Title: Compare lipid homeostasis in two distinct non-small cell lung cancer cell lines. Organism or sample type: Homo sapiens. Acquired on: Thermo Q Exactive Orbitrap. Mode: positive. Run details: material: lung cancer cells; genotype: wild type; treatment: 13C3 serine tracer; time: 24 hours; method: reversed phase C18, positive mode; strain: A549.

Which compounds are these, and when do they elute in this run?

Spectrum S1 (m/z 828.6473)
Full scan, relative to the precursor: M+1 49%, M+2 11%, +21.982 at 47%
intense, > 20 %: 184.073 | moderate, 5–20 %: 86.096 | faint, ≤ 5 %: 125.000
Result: Composition C47H91NO8P+; not identified further. Class: Glycerophospholipids. Eluted at 799 s.
Peaks: 184.073 = C5H15NO4P+; 86.096 = C5H12N+

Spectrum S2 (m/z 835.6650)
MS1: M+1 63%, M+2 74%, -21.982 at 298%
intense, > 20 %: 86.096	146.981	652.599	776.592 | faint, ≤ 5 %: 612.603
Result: [M+Na]+ of SM 42:2;O2, C47H93N2O6P. Eluted at 806 s.
Peaks: 776.592 = C44H84NNaO6P+ (C3H9N lost); 652.599 = C42H79NNaO2+ (C5H14NO4P lost); 612.603 = C40H79NNaO+; 146.981 = C2H5NaO4P+; 86.096 = C5H12N+

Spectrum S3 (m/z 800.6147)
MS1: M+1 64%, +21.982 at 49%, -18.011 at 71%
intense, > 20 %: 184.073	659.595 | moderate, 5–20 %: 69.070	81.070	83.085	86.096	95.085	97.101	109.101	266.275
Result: Composition C45H87NO8P+; not identified further. Class: Glycerophospholipids. Eluted at 819 s.
Peaks: 659.595 = C43H79O4+ (C2H8NO4P lost); 184.073 = C5H15NO4P+; 109.101 = C8H13+; 97.101 = C7H13+; 95.085 = C7H11+; 86.096 = C5H12N+; 83.085 = C6H11+; 81.070 = C6H9+; 69.070 = C5H9+

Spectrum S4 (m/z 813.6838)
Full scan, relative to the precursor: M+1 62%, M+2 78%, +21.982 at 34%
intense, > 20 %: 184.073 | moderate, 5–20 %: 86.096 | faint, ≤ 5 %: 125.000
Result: sphingomyelin; SM 42:2;O2; C47H93N2O6P; [M+H]+. Eluted at 803 s.
Peaks: 184.073 = C5H15NO4P+; 86.096 = C5H12N+

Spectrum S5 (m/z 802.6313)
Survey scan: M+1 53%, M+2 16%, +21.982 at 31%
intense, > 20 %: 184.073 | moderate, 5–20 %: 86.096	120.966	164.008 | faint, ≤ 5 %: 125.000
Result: phosphatidylcholine; PC 37:1; C45H88NO8P; [M+H]+. Eluted at 794 s.
Peaks: 184.073 = C5H15NO4P+; 86.096 = C5H12N+

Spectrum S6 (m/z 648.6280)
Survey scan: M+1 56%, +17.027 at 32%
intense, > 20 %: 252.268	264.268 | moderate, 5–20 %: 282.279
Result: Cer 18:1;O2/24:1, C42H81NO3, [M+H]+; ceramide by its class-specific fragments. Eluted at 828 s.
Peaks: 282.279 = C18H36NO+; 264.268 = C18H34N+; 252.268 = C17H34N+

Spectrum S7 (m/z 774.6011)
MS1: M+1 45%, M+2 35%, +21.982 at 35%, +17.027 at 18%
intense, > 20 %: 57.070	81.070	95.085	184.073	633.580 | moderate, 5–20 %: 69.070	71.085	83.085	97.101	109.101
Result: Composition C43H85NO8P+; not identified further. Class: Glycerophospholipids. Eluted at 814 s.
Peaks: 633.580 = C41H77O4+ (C2H8NO4P lost); 184.073 = C5H15NO4P+; 109.101 = C8H13+; 97.101 = C7H13+; 95.085 = C7H11+; 83.085 = C6H11+; 81.070 = C6H9+; 71.085 = C5H11+; 69.070 = C5H9+; 57.070 = C4H9+

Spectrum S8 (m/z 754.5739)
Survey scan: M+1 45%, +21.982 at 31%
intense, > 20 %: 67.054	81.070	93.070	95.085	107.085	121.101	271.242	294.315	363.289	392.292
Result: Composition C43H81NO7P+; not identified further. Class: Glycerophospholipids. Eluted at 790 s.
Peaks: 392.292 = C20H43NO4P+; 363.289 = C23H39O3+; 294.315 = C20H40N+; 271.242 = C20H31+; 121.101 = C9H13+; 107.085 = C8H11+; 95.085 = C7H11+; 93.070 = C7H9+; 81.070 = C6H9+; 67.054 = C5H7+

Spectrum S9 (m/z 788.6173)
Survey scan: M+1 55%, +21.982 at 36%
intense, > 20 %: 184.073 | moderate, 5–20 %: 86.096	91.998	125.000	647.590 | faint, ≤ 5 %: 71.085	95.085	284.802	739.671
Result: Composition C44H87NO8P+; not identified further. Eluted at 839 s.
Peaks: 184.073 = C5H15NO4P+; 125.000 = C2H6O4P+; 95.085 = C7H11+; 91.998 = CH2NO4+; 86.096 = C5H12N+

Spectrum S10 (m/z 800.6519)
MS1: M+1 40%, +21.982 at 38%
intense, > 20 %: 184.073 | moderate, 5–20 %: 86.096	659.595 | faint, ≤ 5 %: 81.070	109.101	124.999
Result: Lipid: PC O-38:2 (C46H90NO7P, [M+H]+). Eluted at 816 s.
Peaks: 659.595 = C43H79O4+ (C3H12NO3P lost); 184.073 = C5H15NO4P+; 124.999 = C2H6O4P+; 86.096 = C5H12N+

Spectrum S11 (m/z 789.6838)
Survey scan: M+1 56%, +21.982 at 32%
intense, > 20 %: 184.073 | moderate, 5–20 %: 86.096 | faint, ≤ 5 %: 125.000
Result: Lipid: SM 40:0;O2 (C45H93N2O6P, [M+H]+). Eluted at 823 s.
Peaks: 184.073 = C5H15NO4P+; 86.096 = C5H12N+

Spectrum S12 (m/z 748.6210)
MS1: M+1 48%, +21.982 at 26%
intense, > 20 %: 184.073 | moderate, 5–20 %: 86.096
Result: Lipid: PC O-34:0 (C42H86NO7P, [M+H]+). Eluted at 793 s.
Peaks: 184.073 = C5H15NO4P+; 86.096 = C5H12N+

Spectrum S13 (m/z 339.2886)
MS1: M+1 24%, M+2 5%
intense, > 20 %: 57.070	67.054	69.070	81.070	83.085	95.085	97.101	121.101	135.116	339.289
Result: Composition C21H39O3+; not identified further. Class: Glycerolipids. Eluted at 820 s.
Peaks: 339.289 = C21H39O3+ (precursor); 135.116 = C10H15+; 121.101 = C9H13+; 97.101 = C7H13+; 95.085 = C7H11+; 83.085 = C6H11+; 81.070 = C6H9+; 69.070 = C5H9+; 67.054 = C5H7+; 57.070 = C4H9+

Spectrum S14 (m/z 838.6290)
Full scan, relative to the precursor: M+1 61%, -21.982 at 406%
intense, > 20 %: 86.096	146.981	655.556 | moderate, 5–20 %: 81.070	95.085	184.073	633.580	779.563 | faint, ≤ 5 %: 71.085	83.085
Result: [M+Na]+ of PC 38:1, C46H90NO8P. This ion alone may not settle the call. Eluted at 819 s.
Peaks: 146.981 = C2H5NaO4P+; 95.085 = C7H11+; 86.096 = C5H12N+; 83.085 = C6H11+; 81.070 = C6H9+; 71.085 = C5H11+

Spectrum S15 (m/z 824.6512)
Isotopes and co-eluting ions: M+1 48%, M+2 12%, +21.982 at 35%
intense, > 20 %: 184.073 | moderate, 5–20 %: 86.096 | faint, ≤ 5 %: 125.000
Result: Ion C48H91NO7P+, likely [M+H]+ of C48H90NO7P; structure open. Eluted at 815 s.
Peaks: 184.073 = C5H15NO4P+; 86.096 = C5H12N+

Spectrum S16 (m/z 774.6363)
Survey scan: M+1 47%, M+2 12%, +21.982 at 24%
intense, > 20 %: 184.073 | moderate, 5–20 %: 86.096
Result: Lipid: PC O-36:1 (C44H88NO7P, [M+H]+). Only the total of carbons and double bonds is known. Eluted at 805 s.
Peaks: 184.073 = C5H15NO4P+; 86.096 = C5H12N+

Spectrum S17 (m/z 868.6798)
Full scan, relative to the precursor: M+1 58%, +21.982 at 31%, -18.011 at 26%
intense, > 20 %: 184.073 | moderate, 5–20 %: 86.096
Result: Ion C50H95NO8P+, likely [M+H]+ of C50H94NO8P; structure open. Class: Glycerophospholipids. Eluted at 841 s.
Peaks: 184.073 = C5H15NO4P+; 86.096 = C5H12N+

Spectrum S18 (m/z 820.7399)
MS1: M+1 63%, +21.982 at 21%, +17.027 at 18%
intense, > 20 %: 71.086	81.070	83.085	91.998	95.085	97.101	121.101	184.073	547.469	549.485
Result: Formula only (level 4): ion C51H98NO6+; adduct uncertain. Eluted at 841 s.
Peaks: 549.485 = C35H65O4+; 184.073 = C9H12O4+•; 121.101 = C9H13+; 97.101 = C7H13+; 95.085 = C7H11+; 91.998 = CH2NO4+; 83.085 = C6H11+; 81.070 = C6H9+; 71.086 = C5H11+

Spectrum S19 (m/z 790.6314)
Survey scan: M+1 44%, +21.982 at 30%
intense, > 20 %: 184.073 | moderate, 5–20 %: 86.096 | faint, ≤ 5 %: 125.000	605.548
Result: Lipid: PC 36:0 (C44H88NO8P, [M+H]+). Eluted at 811 s.
Peaks: 184.073 = C5H15NO4P+; 86.096 = C5H12N+

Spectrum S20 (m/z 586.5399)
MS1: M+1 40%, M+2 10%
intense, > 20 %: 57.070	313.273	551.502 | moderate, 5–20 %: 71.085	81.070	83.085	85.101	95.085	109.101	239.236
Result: Level 3: DG 16:0_16:0 | C35H68O5 | [M+NH4]+. Eluted at 809 s.
Peaks: 551.502 = C35H67O4+ (H2O + NH3 lost); 313.273 = C19H37O3+; 239.236 = C16H31O+; 109.101 = C8H13+; 95.085 = C7H11+; 85.101 = C6H13+; 83.085 = C6H11+; 81.070 = C6H9+; 71.085 = C5H11+; 57.070 = C4H9+

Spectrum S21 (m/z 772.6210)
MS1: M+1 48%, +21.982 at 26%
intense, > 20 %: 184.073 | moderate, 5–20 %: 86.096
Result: [M+H]+ of PC O-36:2, C44H86NO7P. Eluted at 798 s.
Peaks: 184.073 = C5H15NO4P+; 86.096 = C5H12N+

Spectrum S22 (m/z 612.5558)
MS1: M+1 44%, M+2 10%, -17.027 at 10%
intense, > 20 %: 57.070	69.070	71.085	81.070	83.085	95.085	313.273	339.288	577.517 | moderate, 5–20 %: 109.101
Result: Fragments are those of a diacylglycerol. Mass fits DG 16:0_18:1, C37H70O5, as [M+NH4]+. Eluted at 825 s.
Peaks: 577.517 = C37H69O4+ (H2O + NH3 lost); 339.288 = C21H39O3+; 313.273 = C19H37O3+; 109.101 = C8H13+; 95.085 = C7H11+; 83.085 = C6H11+; 81.070 = C6H9+; 71.085 = C5H11+; 69.070 = C5H9+; 57.070 = C4H9+

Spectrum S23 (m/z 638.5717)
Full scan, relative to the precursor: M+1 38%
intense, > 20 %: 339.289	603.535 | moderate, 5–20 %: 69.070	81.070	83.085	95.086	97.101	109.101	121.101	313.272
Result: diacylglycerol; DG 18:1_18:1; C39H72O5; [M+NH4]+. Eluted at 837 s.
Peaks: 603.535 = C39H71O4+ (H2O + NH3 lost); 339.289 = C21H39O3+; 313.272 = C19H37O3+; 121.101 = C9H13+; 109.101 = C8H13+; 97.101 = C7H13+; 95.086 = C7H11+; 83.085 = C6H11+; 81.070 = C6H9+; 69.070 = C5H9+

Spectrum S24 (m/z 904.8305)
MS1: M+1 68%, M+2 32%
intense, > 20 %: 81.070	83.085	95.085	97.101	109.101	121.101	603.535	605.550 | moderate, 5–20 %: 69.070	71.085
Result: Lipid: TG 54:2 (C57H106O6, [M+NH4]+). Eluted at 818 s.
Peaks: 605.550 = C39H73O4+; 603.535 = C39H71O4+; 121.101 = C9H13+; 109.101 = C8H13+; 97.101 = C7H13+; 95.085 = C7H11+; 83.085 = C6H11+; 81.070 = C6H9+; 71.085 = C5H11+; 69.070 = C5H9+

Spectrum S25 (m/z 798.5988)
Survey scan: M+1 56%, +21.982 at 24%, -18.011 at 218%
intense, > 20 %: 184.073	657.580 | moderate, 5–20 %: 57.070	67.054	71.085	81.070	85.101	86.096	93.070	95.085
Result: Composition C45H85NO8P+; not identified further. Eluted at 799 s.
Peaks: 657.580 = C43H77O4+ (C2H8NO4P lost); 184.073 = C5H15NO4P+; 95.085 = C7H11+; 93.070 = C7H9+; 86.096 = C5H12N+; 85.101 = C6H13+; 81.070 = C6H9+; 71.085 = C5H11+; 67.054 = C5H7+; 57.070 = C4H9+

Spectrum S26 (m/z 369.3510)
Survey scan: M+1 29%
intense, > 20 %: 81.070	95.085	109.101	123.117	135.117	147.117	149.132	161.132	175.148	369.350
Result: Composition C27H45+; not identified further. Class: Steroids and steroid derivatives. Eluted at 810 s.
Peaks: 369.350 = C27H45+ (precursor); 175.148 = C13H19+ (C14H26 lost); 161.132 = C12H17+; 149.132 = C11H17+; 147.117 = C11H15+; 135.117 = C10H15+; 123.117 = C9H15+; 109.101 = C8H13+; 95.085 = C7H11+; 81.070 = C6H9+

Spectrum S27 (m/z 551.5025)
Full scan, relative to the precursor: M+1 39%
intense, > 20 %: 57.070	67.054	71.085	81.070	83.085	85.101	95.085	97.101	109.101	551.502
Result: Composition C35H67O4+; not identified further. Class: Glycerolipids. Eluted at 815 s.
Peaks: 551.502 = C35H67O4+ (precursor); 109.101 = C8H13+; 97.101 = C7H13+; 95.085 = C7H11+; 85.101 = C6H13+; 83.085 = C6H11+; 81.070 = C6H9+; 71.085 = C5H11+; 67.054 = C5H7+; 57.070 = C4H9+

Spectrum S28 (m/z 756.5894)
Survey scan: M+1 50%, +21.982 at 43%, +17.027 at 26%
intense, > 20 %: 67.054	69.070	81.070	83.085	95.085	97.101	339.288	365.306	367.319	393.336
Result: Composition C43H83NO7P+; not identified further. Class: Glycerophospholipids. Eluted at 804 s.
Peaks: 393.336 = C25H45O3+; 367.319 = C23H43O3+; 339.288 = C21H39O3+; 97.101 = C7H13+; 95.085 = C7H11+; 83.085 = C6H11+; 81.070 = C6H9+; 69.070 = C5H9+; 67.054 = C5H7+

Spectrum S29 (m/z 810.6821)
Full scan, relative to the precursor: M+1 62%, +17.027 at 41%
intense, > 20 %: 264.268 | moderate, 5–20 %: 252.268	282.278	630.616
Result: Fragments are those of a hexosylceramide. Mass fits HexCer 18:1;O2/24:1, C48H91NO8, as [M+H]+. Double-bond positions are not determined. Eluted at 834 s.
Peaks: 630.616 = C42H80NO2+ (C6H12O6 lost); 282.278 = C18H36NO+; 264.268 = C18H34N+; 252.268 = C17H34N+

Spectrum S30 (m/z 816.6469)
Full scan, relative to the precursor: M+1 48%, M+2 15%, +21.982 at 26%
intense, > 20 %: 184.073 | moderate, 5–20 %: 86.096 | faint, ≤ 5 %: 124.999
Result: Level 3: PC 38:1 | C46H90NO8P | [M+H]+. Only the total of carbons and double bonds is known. Eluted at 818 s.
Peaks: 184.073 = C5H15NO4P+; 86.096 = C5H12N+

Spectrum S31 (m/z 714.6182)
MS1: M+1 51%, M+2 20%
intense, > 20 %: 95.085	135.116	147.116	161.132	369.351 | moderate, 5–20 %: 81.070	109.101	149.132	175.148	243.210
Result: cholesteryl ester; CE 22:6; C49H76O2; [M+NH4]+. Eluted at 814 s.
Peaks: 369.351 = C27H45+; 243.210 = C18H27+; 175.148 = C13H19+; 161.132 = C12H17+; 149.132 = C11H17+; 147.116 = C11H15+; 135.116 = C10H15+; 109.101 = C8H13+; 95.085 = C7H11+; 81.070 = C6H9+

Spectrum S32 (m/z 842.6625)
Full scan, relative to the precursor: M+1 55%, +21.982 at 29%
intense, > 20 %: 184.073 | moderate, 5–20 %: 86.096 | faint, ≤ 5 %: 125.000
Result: Ion C48H93NO8P+, likely [M+H]+ of C48H92NO8P; structure open. Class: Glycerophospholipids. Eluted at 827 s.
Peaks: 184.073 = C5H15NO4P+; 86.096 = C5H12N+

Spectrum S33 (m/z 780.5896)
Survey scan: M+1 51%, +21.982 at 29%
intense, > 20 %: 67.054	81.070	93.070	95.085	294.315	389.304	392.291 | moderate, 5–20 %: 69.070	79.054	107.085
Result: Composition C45H83NO7P+; not identified further. Class: Glycerophospholipids. Eluted at 797 s.
Peaks: 392.291 = C20H43NO4P+; 389.304 = C25H41O3+; 294.315 = C20H40N+; 107.085 = C8H11+; 95.085 = C7H11+; 93.070 = C7H9+; 81.070 = C6H9+; 79.054 = C6H7+; 69.070 = C5H9+; 67.054 = C5H7+

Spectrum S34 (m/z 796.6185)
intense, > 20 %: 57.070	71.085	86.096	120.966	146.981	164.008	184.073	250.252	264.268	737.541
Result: [M+Na]+ of PC O-36:1, C44H88NO7P. This ion alone may not settle the call. Eluted at 808 s.
Peaks: 264.268 = C18H34N+; 250.252 = C17H32N+; 164.008 = C2H8NNaO4P+; 146.981 = C2H5NaO4P+; 86.096 = C5H12N+; 71.085 = C5H11+; 57.070 = C4H9+

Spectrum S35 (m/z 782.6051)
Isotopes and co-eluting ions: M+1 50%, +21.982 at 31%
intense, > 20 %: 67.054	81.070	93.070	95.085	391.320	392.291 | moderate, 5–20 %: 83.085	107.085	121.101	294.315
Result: Composition C45H85NO7P+; not identified further. Class: Glycerophospholipids. Eluted at 827 s.
Peaks: 392.291 = C20H43NO4P+; 391.320 = C25H43O3+; 294.315 = C20H40N+; 121.101 = C9H13+; 107.085 = C8H11+; 95.085 = C7H11+; 93.070 = C7H9+; 83.085 = C6H11+; 81.070 = C6H9+; 67.054 = C5H7+

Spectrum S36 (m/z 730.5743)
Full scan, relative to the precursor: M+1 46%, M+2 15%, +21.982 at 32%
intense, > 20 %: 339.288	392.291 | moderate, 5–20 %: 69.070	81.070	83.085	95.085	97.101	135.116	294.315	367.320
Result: Composition C41H81NO7P+; not identified further. Class: Glycerophospholipids. Eluted at 794 s.
Peaks: 392.291 = C20H43NO4P+; 367.320 = C23H43O3+; 339.288 = C21H39O3+; 294.315 = C20H40N+; 135.116 = C10H15+; 97.101 = C7H13+; 95.085 = C7H11+; 83.085 = C6H11+; 81.070 = C6H9+; 69.070 = C5H9+
